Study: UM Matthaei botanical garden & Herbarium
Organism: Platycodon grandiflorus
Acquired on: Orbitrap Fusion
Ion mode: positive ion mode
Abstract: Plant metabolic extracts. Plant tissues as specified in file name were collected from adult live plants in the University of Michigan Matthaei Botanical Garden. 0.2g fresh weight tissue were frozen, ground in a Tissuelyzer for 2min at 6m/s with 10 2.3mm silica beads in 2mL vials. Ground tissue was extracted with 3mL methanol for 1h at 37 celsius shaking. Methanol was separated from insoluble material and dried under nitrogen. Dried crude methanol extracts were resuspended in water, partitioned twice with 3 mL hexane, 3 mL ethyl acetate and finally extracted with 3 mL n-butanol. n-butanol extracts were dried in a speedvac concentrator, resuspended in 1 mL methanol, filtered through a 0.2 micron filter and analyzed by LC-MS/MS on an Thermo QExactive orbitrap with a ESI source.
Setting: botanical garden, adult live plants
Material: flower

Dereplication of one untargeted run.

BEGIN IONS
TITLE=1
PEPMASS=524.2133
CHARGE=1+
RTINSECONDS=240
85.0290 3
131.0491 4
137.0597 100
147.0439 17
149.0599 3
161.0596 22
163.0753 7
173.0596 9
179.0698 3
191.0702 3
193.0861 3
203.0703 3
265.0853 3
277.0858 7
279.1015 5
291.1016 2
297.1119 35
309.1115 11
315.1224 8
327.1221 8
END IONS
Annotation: Likely formula C25H30O11 ([M+NH4]+, ion C25H34NO11+). Estimated probability 0.99.
Ranked candidates for C25H30O11 [M+NH4]+: COc1cc(C2Oc3c(OC4OC(CO)C(O)C(O)C4O)cc(C=CCO)cc3C2CO)ccc1O (6%) | COc1cc(C2Oc3cc(C=CCO)ccc3OC2CO)ccc1OC1OC(CO)C(O)C(O)C1O (in silico) (4%) | not listed (90%)
Peaks: 137.0597: C8H9O2+ | 147.0439: C9H7O2+ | 161.0596: C10H9O2+ | 163.0753: C10H11O2+ | 173.0596: C11H9O2+ | 277.0858: C18H13O3+ | 279.1015: C18H15O3+ | 297.1119: C18H17O4+ | 315.1224: C18H19O5+ | 327.1221: C19H19O5+

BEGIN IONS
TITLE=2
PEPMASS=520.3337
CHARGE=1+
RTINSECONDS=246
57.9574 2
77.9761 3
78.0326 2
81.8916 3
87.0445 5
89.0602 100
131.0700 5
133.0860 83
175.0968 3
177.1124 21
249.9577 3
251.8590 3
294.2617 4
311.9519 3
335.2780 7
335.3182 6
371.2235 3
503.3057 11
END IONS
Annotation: Level 3: C22H46O12 | [M+NH4]+ | undecaethylene glycol or isomer | OCCOCCOCCOCCOCCOCCOCCOCCOCCOCCOCCO. (Organic oxygen compounds > Organooxygen compounds).
Peaks: 87.0445: C4H7O2+ | 89.0602: C4H9O2+ | 131.0700: C6H11O3+ | 133.0860: C6H13O3+ | 175.0968: C8H15O4+ | 177.1124: C8H17O4+ | 503.3057: C22H47O12+ (loss of NH3)

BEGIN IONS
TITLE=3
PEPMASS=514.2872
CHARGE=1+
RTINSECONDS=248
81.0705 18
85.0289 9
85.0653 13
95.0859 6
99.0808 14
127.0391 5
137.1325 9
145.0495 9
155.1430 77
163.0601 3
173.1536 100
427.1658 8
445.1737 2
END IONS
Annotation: Likely formula C22H40O12 ([M+NH4]+, ion C22H44NO12+). Estimated probability 0.99.
Peaks: 81.0705: C6H9+ | 85.0289: C4H5O2+ | 85.0653: C5H9O+ | 95.0859: C7H11+ | 99.0808: C6H11O+ | 127.0391: C6H7O3+ | 137.1325: C10H17+ | 145.0495: C6H9O4+ | 155.1430: C10H19O+ | 173.1536: C10H21O2+

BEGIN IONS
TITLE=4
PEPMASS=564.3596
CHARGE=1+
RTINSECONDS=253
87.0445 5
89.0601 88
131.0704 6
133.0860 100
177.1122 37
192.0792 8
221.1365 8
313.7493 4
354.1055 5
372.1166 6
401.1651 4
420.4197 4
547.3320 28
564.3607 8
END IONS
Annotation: Formula C24H50O13, ion [M+NH4]+. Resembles dodecaethylene glycol (OCCOCCOCCOCCOCCOCCOCCOCCOCCOCCOCCOCCO) but not peak for peak; possibly an isomer. (Organic oxygen compounds > Organooxygen compounds).
Peaks: 87.0445: C4H7O2+ | 89.0601: C4H9O2+ | 131.0704: C6H11O3+ | 133.0860: C6H13O3+ | 177.1122: C8H17O4+ | 547.3320: C24H51O13+ (loss of NH3) | 564.3607: precursor

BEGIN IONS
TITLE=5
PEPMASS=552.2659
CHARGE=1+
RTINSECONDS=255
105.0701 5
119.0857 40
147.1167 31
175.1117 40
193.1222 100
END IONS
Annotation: Likely formula C24H38O13 ([M+NH4]+, ion C24H42NO13+). Estimated probability 0.99.
Peaks: 105.0701: C8H9+ | 119.0857: C9H11+ | 147.1167: C11H15+ | 175.1117: C12H15O+ | 193.1222: C12H17O2+

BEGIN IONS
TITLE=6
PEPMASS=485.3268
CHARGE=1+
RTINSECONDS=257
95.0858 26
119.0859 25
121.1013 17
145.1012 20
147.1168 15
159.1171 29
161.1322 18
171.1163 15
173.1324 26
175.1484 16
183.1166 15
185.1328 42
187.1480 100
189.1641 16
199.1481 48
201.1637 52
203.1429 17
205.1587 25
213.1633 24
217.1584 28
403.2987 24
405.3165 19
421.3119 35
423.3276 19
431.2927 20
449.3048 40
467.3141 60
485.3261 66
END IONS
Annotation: Level 3: related to the [M+H]+ ion of a known compound, C=C(C)C1CCC2(C(=O)O)CCC3(C)C(CCC4C5(C)CCC(=O)C(C)(C)C5C(O)CC43C)C12, with +O -H2 (+13.9793 Da). Formula C30H44O5, [M+H]+. The scaffold is a hypothesis.
Peaks: 95.0858: C7H11+ | 119.0859: C9H11+ | 121.1013: C9H13+ | 145.1012: C11H13+ | 147.1168: C11H15+ | 159.1171: C12H15+ | 161.1322: C12H17+ | 171.1163: C13H15+ | 173.1324: C13H17+ | 175.1484: C13H19+ | 185.1328: C14H17+ | 187.1480: C14H19+ | 189.1641: C14H21+ | 199.1481: C15H19+ | 201.1637: C15H21+ | 203.1429: C14H19O+ | 205.1587: C14H21O+ | 213.1633: C16H21+ | 217.1584: C15H21O+ | 403.2987: C29H39O+ (loss of CH6O4) | 421.3119: C29H41O2+ (loss of CH2O2 + H2O) | 449.3048: C30H41O3+ (loss of 2 H2O) | 467.3141: C30H43O4+ (loss of H2O) | 485.3261: precursor

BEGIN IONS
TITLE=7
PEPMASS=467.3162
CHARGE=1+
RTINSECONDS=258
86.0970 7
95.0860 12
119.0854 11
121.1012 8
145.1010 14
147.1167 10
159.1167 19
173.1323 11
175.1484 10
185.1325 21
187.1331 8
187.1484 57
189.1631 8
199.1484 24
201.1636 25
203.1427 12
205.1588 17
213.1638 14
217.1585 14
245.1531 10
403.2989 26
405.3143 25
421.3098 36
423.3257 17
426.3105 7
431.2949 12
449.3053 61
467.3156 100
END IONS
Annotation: Precursor ion composition C30H43O4+; no structure assigned. Possibly an in-source product of 6.
Peaks: 95.0860: C7H11+ | 119.0854: C9H11+ | 121.1012: C9H13+ | 145.1010: C11H13+ | 147.1167: C11H15+ | 159.1167: C12H15+ | 173.1323: C13H17+ | 175.1484: C13H19+ | 185.1325: C14H17+ | 187.1331: C10H19O3+ | 187.1484: C14H19+ | 189.1631: C14H21+ | 199.1484: C15H19+ | 201.1636: C15H21+ | 203.1427: C14H19O+ | 205.1588: C14H21O+ | 213.1638: C16H21+ | 217.1585: C15H21O+ | 245.1531: C16H21O2+ | 403.2989: C29H39O+ (loss of CH2O2 + H2O) | 405.3143: C29H41O+ (loss of CH2O3) | 421.3098: C29H41O2+ (loss of CH2O2) | 423.3257: C29H43O2+ (loss of CO2) | 431.2949: C30H39O2+ (loss of 2 H2O) | 449.3053: C30H41O3+ (loss of H2O) | 467.3156: precursor

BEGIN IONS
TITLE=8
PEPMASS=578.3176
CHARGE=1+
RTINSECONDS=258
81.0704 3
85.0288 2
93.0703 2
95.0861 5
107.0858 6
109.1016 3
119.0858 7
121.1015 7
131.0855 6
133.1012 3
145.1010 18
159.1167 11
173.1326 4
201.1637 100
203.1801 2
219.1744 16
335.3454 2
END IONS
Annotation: Likely formula C27H44O12 ([M+NH4]+, ion C27H48NO12+). Estimated probability 0.99.
Peaks: 95.0861: C7H11+ | 107.0858: C8H11+ | 119.0858: C9H11+ | 121.1015: C9H13+ | 131.0855: C10H11+ | 145.1010: C11H13+ | 159.1167: C12H15+ | 201.1637: C15H21+ | 219.1744: C15H23O+

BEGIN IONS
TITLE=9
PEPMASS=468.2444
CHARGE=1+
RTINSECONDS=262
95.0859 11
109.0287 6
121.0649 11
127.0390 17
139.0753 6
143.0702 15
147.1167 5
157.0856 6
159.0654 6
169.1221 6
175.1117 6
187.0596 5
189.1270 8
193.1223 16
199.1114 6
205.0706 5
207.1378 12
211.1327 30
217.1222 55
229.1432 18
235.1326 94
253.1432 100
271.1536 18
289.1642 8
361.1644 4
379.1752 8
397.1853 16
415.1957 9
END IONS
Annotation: Likely formula C20H34O11 ([M+NH4]+, ion C20H38NO11+). Estimated probability 0.97.
Peaks: 95.0859: C7H11+ | 109.0287: C6H5O2+ | 121.0649: C8H9O+ | 127.0390: C6H7O3+ | 139.0753: C8H11O2+ | 143.0702: C7H11O3+ | 147.1167: C11H15+ | 157.0856: C8H13O3+ | 159.0654: C7H11O4+ | 169.1221: C10H17O2+ | 175.1117: C12H15O+ | 187.0596: C8H11O5+ | 189.1270: C13H17O+ | 193.1223: C12H17O2+ | 199.1114: C14H15O+ | 205.0706: C8H13O6+ | 207.1378: C13H19O2+ | 211.1327: C12H19O3+ | 217.1222: C14H17O2+ | 229.1432: C12H21O4+ | 235.1326: C14H19O3+ | 253.1432: C14H21O4+ | 271.1536: C14H23O5+ | 289.1642: C14H25O6+ | 379.1752: C20H27O7+ (loss of H11NO4) | 397.1853: C20H29O8+ (loss of H9NO3) | 415.1957: C20H31O9+ (loss of 2 H2O + NH3)

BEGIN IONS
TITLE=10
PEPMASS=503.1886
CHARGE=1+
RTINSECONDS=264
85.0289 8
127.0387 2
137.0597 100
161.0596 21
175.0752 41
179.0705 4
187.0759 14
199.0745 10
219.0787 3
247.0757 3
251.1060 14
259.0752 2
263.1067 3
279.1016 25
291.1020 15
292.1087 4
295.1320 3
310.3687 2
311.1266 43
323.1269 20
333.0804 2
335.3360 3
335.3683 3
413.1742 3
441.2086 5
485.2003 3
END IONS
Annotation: The ion is C26H31O10+. Estimated probability 1.00.
Peaks: 85.0289: C4H5O2+ | 137.0597: C8H9O2+ | 161.0596: C10H9O2+ | 175.0752: C11H11O2+ | 187.0759: C12H11O2+ | 199.0745: C13H11O2+ | 251.1060: C17H15O2+ | 279.1016: C18H15O3+ | 291.1020: C19H15O3+ | 311.1266: C19H19O4+ | 323.1269: C20H19O4+

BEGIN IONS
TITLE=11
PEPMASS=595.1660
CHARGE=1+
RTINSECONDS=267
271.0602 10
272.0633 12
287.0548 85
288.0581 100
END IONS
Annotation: The ion is C27H31O15+. Likely class: Flavonoids. Estimated probability 1.00.
Peaks: 271.0602: C15H11O5+ | 287.0548: C15H11O6+

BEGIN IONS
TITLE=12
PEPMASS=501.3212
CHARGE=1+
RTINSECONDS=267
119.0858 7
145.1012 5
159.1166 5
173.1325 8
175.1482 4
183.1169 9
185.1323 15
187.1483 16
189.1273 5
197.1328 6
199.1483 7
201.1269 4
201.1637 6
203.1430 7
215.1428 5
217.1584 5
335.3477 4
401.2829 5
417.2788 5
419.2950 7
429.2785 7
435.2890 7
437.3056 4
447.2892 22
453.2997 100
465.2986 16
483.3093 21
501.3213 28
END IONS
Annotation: The ion is C30H45O6+. Estimated probability 1.00.
Peaks: 119.0858: C9H11+ | 145.1012: C11H13+ | 159.1166: C12H15+ | 173.1325: C13H17+ | 175.1482: C13H19+ | 183.1169: C14H15+ | 185.1323: C14H17+ | 187.1483: C14H19+ | 189.1273: C13H17O+ | 197.1328: C15H17+ | 199.1483: C15H19+ | 201.1269: C14H17O+ | 201.1637: C15H21+ | 203.1430: C14H19O+ | 215.1428: C15H19O+ | 217.1584: C15H21O+ | 401.2829: C29H37O+ | 417.2788: C29H37O2+ (loss of CH8O4) | 419.2950: C29H39O2+ (loss of CH6O4) | 429.2785: C30H37O2+ (loss of H8O4) | 435.2890: C29H39O3+ (loss of CH6O3) | 437.3056: C29H41O3+ (loss of CH2O2 + H2O) | 447.2892: C30H39O3+ (loss of 3 H2O) | 453.2997: C29H41O4+ (loss of CH4O2) | 465.2986: C30H41O4+ (loss of 2 H2O) | 483.3093: C30H43O5+ (loss of H2O) | 501.3213: precursor

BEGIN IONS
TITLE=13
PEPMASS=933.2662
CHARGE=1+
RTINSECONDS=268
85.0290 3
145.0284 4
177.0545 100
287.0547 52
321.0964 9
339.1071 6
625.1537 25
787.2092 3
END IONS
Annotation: The ion is C43H49O23+. Likely class: Flavonoids. Estimated probability 1.00.
Peaks: 177.0545: C10H9O3+ | 287.0547: C15H11O6+ | 321.0964: C16H17O7+ | 339.1071: C16H19O8+ | 625.1537: C31H29O14+

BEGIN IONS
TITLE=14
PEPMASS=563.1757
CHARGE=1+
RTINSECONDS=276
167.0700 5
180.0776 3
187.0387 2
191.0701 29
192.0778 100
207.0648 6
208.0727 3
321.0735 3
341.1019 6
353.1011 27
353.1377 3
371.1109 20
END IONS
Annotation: Likely formula C27H30O13 ([M+H]+, ion C27H31O13+). Estimated probability 0.92.
Peaks: 167.0700: C9H11O3+ | 191.0701: C11H11O3+ | 192.0778: C11H12O3+• | 207.0648: C11H11O4+ | 341.1019: C19H17O6+ | 353.1011: C20H17O6+ | 371.1109: C20H19O7+

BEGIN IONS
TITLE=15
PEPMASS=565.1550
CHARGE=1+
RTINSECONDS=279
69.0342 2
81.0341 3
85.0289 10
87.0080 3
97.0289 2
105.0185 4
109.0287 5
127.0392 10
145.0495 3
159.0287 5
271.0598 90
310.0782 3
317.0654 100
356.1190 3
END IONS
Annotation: Likely formula C26H28O14 ([M+H]+, ion C26H29O14+). Estimated probability 0.95.
Ranked candidates for C26H28O14 [M+H]+: COc1c(OCO)ccc2c1OC1c3ccc(OC4OC(COC(=O)CC(=O)O)C(O)C(O)C4O)cc3OCC21 (9%) | Morindin, Cc1ccc2c(c1O)C(=O)c1ccc(OC3OC(COC4OCC(O)C(O)C4O)C(O)C(O)C3O)c(O)c1C2=O (7%) | Glucofrangulin B, Cc1cc(O)c2c(c1)C(=O)c1cc(OC3(O)COCC3(O)CO)cc(OC3OC(CO)C(O)C(O)C3O)c1C2=O (6%) | O=c1c(OC2OC(CO)C(O)C(O)C2OC2OCC(O)C(O)C2O)c(-c2ccccc2)oc2cc(O)cc(O)c12 (5%) | Apiin, O=c1cc(-c2ccc(O)cc2)oc2cc(OC3OC(CO)C(O)C(O)C3OC3OCC(O)(CO)C3O)cc(O)c12 (4%) | not listed (69%)
Peaks: 85.0289: C4H5O2+ | 109.0287: C6H5O2+ | 127.0392: C6H7O3+ | 159.0287: C6H7O5+ | 271.0598: C15H11O5+ | 317.0654: C16H13O7+

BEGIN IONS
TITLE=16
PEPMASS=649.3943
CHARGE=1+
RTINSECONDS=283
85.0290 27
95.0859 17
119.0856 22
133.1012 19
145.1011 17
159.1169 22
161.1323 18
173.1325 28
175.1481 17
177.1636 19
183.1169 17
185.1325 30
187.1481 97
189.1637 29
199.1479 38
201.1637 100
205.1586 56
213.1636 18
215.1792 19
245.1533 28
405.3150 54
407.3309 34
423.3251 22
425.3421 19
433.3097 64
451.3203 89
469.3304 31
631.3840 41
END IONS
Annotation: Ion formula probably C36H57O10+. Estimated probability 0.78.
Peaks: 85.0290: C4H5O2+ | 95.0859: C7H11+ | 119.0856: C9H11+ | 133.1012: C10H13+ | 145.1011: C11H13+ | 159.1169: C12H15+ | 161.1323: C12H17+ | 173.1325: C13H17+ | 175.1481: C13H19+ | 177.1636: C13H21+ | 183.1169: C14H15+ | 185.1325: C14H17+ | 187.1481: C14H19+ | 189.1637: C14H21+ | 199.1479: C15H19+ | 201.1637: C15H21+ | 205.1586: C14H21O+ | 213.1636: C16H21+ | 215.1792: C16H23+ | 245.1533: C16H21O2+ | 405.3150: C29H41O+ | 407.3309: C29H43O+ | 423.3251: C29H43O2+ | 425.3421: C29H45O2+ | 451.3203: C30H43O3+ | 469.3304: C30H45O4+ | 631.3840: C36H55O9+ (loss of H2O)

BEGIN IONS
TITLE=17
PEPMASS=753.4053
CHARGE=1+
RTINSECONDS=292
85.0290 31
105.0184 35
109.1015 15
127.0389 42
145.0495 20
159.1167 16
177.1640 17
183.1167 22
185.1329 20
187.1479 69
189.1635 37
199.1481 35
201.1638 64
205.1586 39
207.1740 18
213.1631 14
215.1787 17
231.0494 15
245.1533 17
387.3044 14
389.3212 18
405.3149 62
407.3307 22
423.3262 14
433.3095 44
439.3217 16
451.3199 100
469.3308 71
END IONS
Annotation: Likely formula C39H60O14 ([M+H]+, ion C39H61O14+). Estimated probability 0.91.
Peaks: 85.0290: C4H5O2+ | 105.0184: C3H5O4+ | 109.1015: C8H13+ | 127.0389: C6H7O3+ | 145.0495: C6H9O4+ | 159.1167: C12H15+ | 177.1640: C13H21+ | 183.1167: C14H15+ | 185.1329: C14H17+ | 187.1479: C14H19+ | 189.1635: C14H21+ | 199.1481: C15H19+ | 201.1638: C15H21+ | 205.1586: C14H21O+ | 207.1740: C14H23O+ | 213.1631: C16H21+ | 215.1787: C16H23+ | 231.0494: C9H11O7+ | 245.1533: C16H21O2+ | 387.3044: C29H39+ | 389.3212: C29H41+ | 405.3149: C29H41O+ | 407.3307: C29H43O+ | 423.3262: C29H43O2+ | 433.3095: C30H41O2+ | 439.3217: C29H43O3+ | 451.3199: C30H43O3+ | 469.3308: C30H45O4+

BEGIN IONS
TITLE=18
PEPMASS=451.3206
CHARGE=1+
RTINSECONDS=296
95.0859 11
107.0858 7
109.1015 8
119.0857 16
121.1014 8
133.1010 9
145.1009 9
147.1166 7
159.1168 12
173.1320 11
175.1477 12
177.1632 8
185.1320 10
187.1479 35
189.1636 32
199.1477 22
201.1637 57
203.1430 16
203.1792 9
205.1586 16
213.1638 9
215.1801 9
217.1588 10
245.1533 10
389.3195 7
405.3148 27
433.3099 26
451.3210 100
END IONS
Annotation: The ion is C30H43O3+. Likely class: Prenol lipids. Estimated probability 1.00.
Peaks: 95.0859: C7H11+ | 107.0858: C8H11+ | 109.1015: C8H13+ | 119.0857: C9H11+ | 121.1014: C9H13+ | 133.1010: C10H13+ | 145.1009: C11H13+ | 147.1166: C11H15+ | 159.1168: C12H15+ | 173.1320: C13H17+ | 175.1477: C13H19+ | 177.1632: C13H21+ | 185.1320: C14H17+ | 187.1479: C14H19+ | 189.1636: C14H21+ | 199.1477: C15H19+ | 201.1637: C15H21+ | 203.1430: C14H19O+ | 203.1792: C15H23+ | 205.1586: C14H21O+ | 213.1638: C16H21+ | 215.1801: C16H23+ | 217.1588: C15H21O+ | 245.1533: C16H21O2+ | 389.3195: C29H41+ (loss of CH2O3) | 405.3148: C29H41O+ (loss of CH2O2) | 433.3099: C30H41O2+ (loss of H2O) | 451.3210: precursor

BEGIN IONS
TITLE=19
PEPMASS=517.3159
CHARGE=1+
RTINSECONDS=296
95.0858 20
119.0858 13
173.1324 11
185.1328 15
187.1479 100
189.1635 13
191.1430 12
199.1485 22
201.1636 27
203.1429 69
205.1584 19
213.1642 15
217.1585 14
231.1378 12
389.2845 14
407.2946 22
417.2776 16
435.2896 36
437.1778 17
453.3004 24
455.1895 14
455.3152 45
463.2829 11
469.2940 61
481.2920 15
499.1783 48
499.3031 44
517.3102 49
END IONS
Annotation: The ion is C30H45O7+. Estimated probability 1.00.
Peaks: 95.0858: C7H11+ | 119.0858: C9H11+ | 173.1324: C13H17+ | 185.1328: C14H17+ | 187.1479: C14H19+ | 189.1635: C14H21+ | 191.1430: C13H19O+ | 199.1485: C15H19+ | 201.1636: C15H21+ | 203.1429: C14H19O+ | 205.1584: C14H21O+ | 213.1642: C16H21+ | 217.1585: C15H21O+ | 231.1378: C15H19O2+ | 389.2845: C28H37O+ | 407.2946: C28H39O2+ | 417.2776: C29H37O2+ | 435.2896: C29H39O3+ (loss of CH6O4) | 453.3004: C29H41O4+ (loss of CH2O2 + H2O) | 455.3152: C29H43O4+ (loss of CH2O3) | 463.2829: C30H39O4+ (loss of 3 H2O) | 469.2940: C29H41O5+ (loss of CH4O2) | 499.3031: C30H43O6+ (loss of H2O) | 517.3102: precursor

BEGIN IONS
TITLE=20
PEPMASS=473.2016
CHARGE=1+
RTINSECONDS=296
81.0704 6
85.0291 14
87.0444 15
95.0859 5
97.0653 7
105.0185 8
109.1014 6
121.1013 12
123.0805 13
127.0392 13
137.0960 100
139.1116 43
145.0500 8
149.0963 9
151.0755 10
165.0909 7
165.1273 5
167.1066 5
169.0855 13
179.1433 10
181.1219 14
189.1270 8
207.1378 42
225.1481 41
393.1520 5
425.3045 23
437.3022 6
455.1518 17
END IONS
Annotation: Likely formula C22H32O11 ([M+H]+, ion C22H33O11+). Estimated probability 0.92.
Ranked candidates for C22H32O11 [M+H]+: CC1=CC(=O)CC(C)(C)C1C1OC1C(C)OC1OC(COC(=O)CC(=O)O)C(O)C(O)C1O (in silico) (13%) | not listed (87%)
Peaks: 81.0704: C6H9+ | 85.0291: C4H5O2+ | 87.0444: C4H7O2+ | 95.0859: C7H11+ | 97.0653: C6H9O+ | 105.0185: C3H5O4+ | 109.1014: C8H13+ | 121.1013: C9H13+ | 123.0805: C8H11O+ | 127.0392: C6H7O3+ | 137.0960: C9H13O+ | 139.1116: C9H15O+ | 145.0500: C6H9O4+ | 149.0963: C10H13O+ | 151.0755: C9H11O2+ | 165.0909: C10H13O2+ | 165.1273: C11H17O+ | 167.1066: C10H15O2+ | 169.0855: C9H13O3+ | 179.1433: C12H19O+ | 181.1219: C11H17O2+ | 189.1270: C13H17O+ | 207.1378: C13H19O2+ | 225.1481: C13H21O3+
